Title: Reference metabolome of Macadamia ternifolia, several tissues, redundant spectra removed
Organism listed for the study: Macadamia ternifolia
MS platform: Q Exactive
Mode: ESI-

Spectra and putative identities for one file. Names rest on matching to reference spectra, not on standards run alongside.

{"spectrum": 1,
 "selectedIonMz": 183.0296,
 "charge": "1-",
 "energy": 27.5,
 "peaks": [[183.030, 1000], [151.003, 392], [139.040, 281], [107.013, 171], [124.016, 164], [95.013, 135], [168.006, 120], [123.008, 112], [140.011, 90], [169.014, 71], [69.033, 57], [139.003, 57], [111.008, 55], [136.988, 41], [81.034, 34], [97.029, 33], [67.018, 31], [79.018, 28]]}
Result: Composition C8H7O5-; not identified further. Confidence 0.94.

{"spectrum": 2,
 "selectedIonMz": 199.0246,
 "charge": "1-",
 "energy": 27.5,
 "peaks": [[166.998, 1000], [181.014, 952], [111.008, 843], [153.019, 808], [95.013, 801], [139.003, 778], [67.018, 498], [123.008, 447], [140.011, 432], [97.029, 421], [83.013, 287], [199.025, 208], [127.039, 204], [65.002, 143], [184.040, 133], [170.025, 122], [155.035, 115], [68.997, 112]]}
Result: Main product ions: 181.014 C8H5O5-, 155.035 C7H7O4-, 153.019 C7H5O4-. Composition C8H7O6-; not identified further. Confidence 0.90.

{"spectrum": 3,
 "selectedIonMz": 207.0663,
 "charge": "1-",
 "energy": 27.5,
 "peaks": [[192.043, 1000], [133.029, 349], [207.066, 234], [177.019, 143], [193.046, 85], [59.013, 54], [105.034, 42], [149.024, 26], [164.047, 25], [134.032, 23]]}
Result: Fragments: 177.019 C9H5O4-, 133.029 C8H5O2-. [M-H]- of Methyl ferulate (C11H12O4); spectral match. COC(=O)C=Cc1ccc(O)c(OC)c1 Regioisomers cannot be ruled out by MS2.

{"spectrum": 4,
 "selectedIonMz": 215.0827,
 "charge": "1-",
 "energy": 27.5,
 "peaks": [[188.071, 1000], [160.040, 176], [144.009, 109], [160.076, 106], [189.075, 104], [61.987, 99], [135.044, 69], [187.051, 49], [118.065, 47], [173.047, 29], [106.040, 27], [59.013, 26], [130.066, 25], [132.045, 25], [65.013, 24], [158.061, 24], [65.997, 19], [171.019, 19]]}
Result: Peaks explained: 188.071 C11H10NO2-, 160.076 C10H10NO-, 160.040 C9H6NO2-. Ion C12H11N2O2-, likely [M-H]- of C12H12N2O2; structure open. Confidence 0.99.

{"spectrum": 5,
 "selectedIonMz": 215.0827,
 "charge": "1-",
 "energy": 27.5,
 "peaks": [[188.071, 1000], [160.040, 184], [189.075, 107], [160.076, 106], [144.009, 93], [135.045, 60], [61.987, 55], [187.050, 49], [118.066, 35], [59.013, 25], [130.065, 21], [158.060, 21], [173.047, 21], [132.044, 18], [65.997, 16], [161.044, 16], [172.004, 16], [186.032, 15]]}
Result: Main product ions: 188.071 C11H10NO2-, 160.076 C10H10NO-, 160.040 C9H6NO2-, 135.045 C8H7O2-. Ion C12H11N2O2-, likely [M-H]- of C12H12N2O2; structure open. Confidence 0.99.

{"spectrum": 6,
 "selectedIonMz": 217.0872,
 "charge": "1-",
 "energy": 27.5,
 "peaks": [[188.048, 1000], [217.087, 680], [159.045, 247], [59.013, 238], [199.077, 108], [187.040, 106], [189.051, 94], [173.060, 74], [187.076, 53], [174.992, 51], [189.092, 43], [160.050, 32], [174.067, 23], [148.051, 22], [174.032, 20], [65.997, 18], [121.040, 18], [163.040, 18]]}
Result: Main product ions: 199.077 C13H11O2-, 187.040 C11H7O3-, 173.060 C11H9O2-, 159.045 C10H7O2-. Ion C13H13O3-, likely [M-H]- of C13H14O3; structure open. Confidence 0.96.

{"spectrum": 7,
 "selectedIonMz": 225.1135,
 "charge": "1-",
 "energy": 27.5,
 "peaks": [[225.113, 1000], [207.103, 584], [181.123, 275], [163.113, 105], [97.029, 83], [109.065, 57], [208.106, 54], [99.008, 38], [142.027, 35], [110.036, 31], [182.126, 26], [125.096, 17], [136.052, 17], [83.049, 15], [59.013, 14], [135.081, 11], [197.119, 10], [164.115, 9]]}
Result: Ion C12H17O4-, likely [M-H]- of C12H18O4; structure open. Confidence 0.99.
Candidates for C12H18O4 [M-H]-, with the chance of each: 7-(2-hydroxy-5-oxocyclopenten-1-yl)heptanoic acid, O=C(O)CCCCCCC1=C(O)CCC1=O (0.17); 6-(2-formyl-5-oxocyclopentyl)hexanoic acid, O=CC1CCC(=O)C1CCCCCC(=O)O (0.07); 7-(4-hydroxy-5-oxocyclopenten-1-yl)heptanoic acid, O=C(O)CCCCCCC1=CCC(O)C1=O (0.03); something else (0.73)

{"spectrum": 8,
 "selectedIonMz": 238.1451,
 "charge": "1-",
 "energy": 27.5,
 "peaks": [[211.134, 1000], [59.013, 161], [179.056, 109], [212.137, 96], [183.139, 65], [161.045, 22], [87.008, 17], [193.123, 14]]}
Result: Fragments: 211.134 C12H19O3-, 183.139 C11H19O2-. Ion C13H20NO3-, likely [M-H]- of C13H21NO3; structure open. Confidence 0.95.

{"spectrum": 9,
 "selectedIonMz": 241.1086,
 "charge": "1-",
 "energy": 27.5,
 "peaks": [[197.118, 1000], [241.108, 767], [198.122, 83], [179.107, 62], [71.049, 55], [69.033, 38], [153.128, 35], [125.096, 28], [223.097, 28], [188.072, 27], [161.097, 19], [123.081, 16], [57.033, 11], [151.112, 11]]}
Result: Peaks explained: 197.118 C11H17O3-, 179.107 C11H15O2-. Ion C12H17O5-, likely [M-H]- of C12H18O5; structure open. Confidence 1.00.

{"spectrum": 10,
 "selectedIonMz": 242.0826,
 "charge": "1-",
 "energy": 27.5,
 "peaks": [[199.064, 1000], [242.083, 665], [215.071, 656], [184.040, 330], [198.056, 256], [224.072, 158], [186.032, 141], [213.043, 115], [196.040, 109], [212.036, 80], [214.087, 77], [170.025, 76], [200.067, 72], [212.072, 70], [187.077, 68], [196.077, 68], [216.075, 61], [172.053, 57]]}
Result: Assigned ions: 224.072 C14H10NO2-, 215.071 C13H11O3-, 214.087 C13H12NO2-, 212.072 C13H10NO2-, 198.056 C12H8NO2-, 184.040 C11H6NO2-. Composition C14H12NO3-; not identified further. Confidence 1.00.

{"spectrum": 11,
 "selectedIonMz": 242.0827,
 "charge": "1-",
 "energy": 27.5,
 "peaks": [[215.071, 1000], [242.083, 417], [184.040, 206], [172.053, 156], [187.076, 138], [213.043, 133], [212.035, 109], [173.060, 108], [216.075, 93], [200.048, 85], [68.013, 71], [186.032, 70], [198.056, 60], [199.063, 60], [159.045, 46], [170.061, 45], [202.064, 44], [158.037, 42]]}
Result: Main product ions: 215.071 C13H11O3-, 198.056 C12H8NO2-, 187.076 C12H11O2-, 184.040 C11H6NO2-, 173.060 C11H9O2-, 159.045 C10H7O2-. Composition C14H12NO3-; not identified further. Confidence 1.00.

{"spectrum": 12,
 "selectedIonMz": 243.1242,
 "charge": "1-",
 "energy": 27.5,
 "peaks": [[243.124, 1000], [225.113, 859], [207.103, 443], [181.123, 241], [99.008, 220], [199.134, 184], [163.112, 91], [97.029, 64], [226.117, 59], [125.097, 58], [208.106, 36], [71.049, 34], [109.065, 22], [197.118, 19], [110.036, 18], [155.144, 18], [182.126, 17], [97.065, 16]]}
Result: Assigned ions: 225.113 C12H17O4-, 207.103 C12H15O3-, 199.134 C11H19O3-, 181.123 C11H17O2-, 163.112 C11H15O-, 125.097 C8H13O-. [M-H]- of 4-Oxododecanedioic acid (C12H20O5); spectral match. O=C(O)CCCCCCCC(=O)CCC(=O)O. Class: Keto acids and derivatives.

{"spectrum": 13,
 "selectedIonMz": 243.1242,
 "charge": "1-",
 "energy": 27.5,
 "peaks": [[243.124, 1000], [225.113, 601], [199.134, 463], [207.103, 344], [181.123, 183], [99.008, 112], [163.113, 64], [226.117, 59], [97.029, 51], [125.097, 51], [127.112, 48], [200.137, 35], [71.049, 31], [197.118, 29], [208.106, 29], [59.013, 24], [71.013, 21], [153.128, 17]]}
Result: Losses: H2O (water) to 225.113, H4O2 (two waters) to 207.103, CO2 (carbon dioxide) to 199.134. [M-H]-, C12H20O5, O=C(O)CCCCCCCC(=O)CCC(=O)O, 4-Oxododecanedioic acid [level 2]. Class: Organic acids and derivatives / Keto acids and derivatives.

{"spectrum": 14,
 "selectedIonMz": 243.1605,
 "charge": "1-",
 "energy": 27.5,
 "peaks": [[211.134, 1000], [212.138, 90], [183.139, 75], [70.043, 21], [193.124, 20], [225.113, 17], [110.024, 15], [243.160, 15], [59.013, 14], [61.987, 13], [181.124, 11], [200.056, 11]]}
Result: Assigned ions: 211.134 C12H19O3-, 183.139 C11H19O2-. Composition C13H23O4-; not identified further. Confidence 1.00.

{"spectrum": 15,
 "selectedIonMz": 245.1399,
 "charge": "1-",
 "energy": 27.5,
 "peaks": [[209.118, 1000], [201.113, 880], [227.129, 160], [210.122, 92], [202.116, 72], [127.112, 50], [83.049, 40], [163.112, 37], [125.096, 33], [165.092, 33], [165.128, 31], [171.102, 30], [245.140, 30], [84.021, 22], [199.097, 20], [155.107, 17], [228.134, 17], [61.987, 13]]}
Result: Fragments: 227.129 C12H19O4-, 209.118 C12H17O3-, 201.113 C10H17O4-. Ion C12H21O5-, likely [M-H]- of C12H22O5; structure open. Confidence 1.00.

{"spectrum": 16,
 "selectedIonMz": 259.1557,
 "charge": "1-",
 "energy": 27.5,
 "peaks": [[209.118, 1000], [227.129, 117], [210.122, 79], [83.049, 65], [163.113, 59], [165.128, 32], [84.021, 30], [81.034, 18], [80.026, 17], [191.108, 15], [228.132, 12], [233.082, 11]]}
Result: Ion C13H23O5-, likely [M-H]- of C13H24O5; structure open. Confidence 0.99.

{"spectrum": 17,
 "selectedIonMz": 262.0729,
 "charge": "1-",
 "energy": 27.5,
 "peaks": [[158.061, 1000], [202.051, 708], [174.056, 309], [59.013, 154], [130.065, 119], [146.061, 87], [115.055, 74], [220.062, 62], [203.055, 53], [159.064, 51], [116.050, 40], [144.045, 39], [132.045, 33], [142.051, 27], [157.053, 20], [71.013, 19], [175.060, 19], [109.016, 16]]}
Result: Fragment formulas: 202.051 C11H8NO3-, 158.061 C10H8NO-. Composition C13H12NO5-; not identified further. Confidence 1.00.

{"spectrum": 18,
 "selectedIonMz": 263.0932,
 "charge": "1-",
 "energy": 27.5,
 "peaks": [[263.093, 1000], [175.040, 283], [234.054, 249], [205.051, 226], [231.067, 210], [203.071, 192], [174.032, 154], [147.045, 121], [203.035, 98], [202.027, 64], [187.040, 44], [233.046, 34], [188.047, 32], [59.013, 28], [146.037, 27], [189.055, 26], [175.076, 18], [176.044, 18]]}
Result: Peaks explained: 231.067 C13H11O4-, 205.051 C11H9O4-, 175.040 C10H7O3-. Composition C14H15O5-; not identified further. Confidence 0.99.

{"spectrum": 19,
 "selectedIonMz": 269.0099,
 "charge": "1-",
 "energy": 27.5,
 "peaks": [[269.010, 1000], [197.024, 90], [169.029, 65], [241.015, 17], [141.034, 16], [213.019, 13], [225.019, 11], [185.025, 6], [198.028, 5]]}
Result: Ion C14H5O6-, likely [M-H]- of C14H6O6; structure open. Likely class: Coumarins and derivatives. Confidence 0.99.
Candidates for C14H6O6 [M-H]-, with the chance of each: O=c1oc2c(O)ccc3c(=O)oc4c(O)ccc1c4c23 (0.24); O=c1oc2c(O)ccc3c(=O)oc4cc(O)cc1c4c23 (0.09); O=c1oc2ccc(O)c3c(=O)oc4c(O)ccc1c4c23 (0.07); Nasutin A, O=c1oc2cc(O)cc3c(=O)oc4cc(O)cc1c4c23 (0.04); something else (0.56)

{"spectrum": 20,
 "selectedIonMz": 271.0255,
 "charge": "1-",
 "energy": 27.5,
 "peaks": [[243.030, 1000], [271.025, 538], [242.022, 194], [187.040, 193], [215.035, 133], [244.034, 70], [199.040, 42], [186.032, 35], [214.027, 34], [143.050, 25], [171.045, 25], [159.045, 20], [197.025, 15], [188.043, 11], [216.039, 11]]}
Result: Peaks explained: 243.030 C13H7O5-, 187.040 C11H7O3-. Ion C14H7O6-, likely [M-H]- of C14H8O6; structure open. Confidence 0.96.
Candidates for C14H8O6 [M-H]-, with the chance of each: 1,3,6,7-tetrahydroxyanthracene-9,10-dione, O=C1c2cc(O)c(O)cc2C(=O)c2c(O)cc(O)cc21 (0.13); something else (0.87)
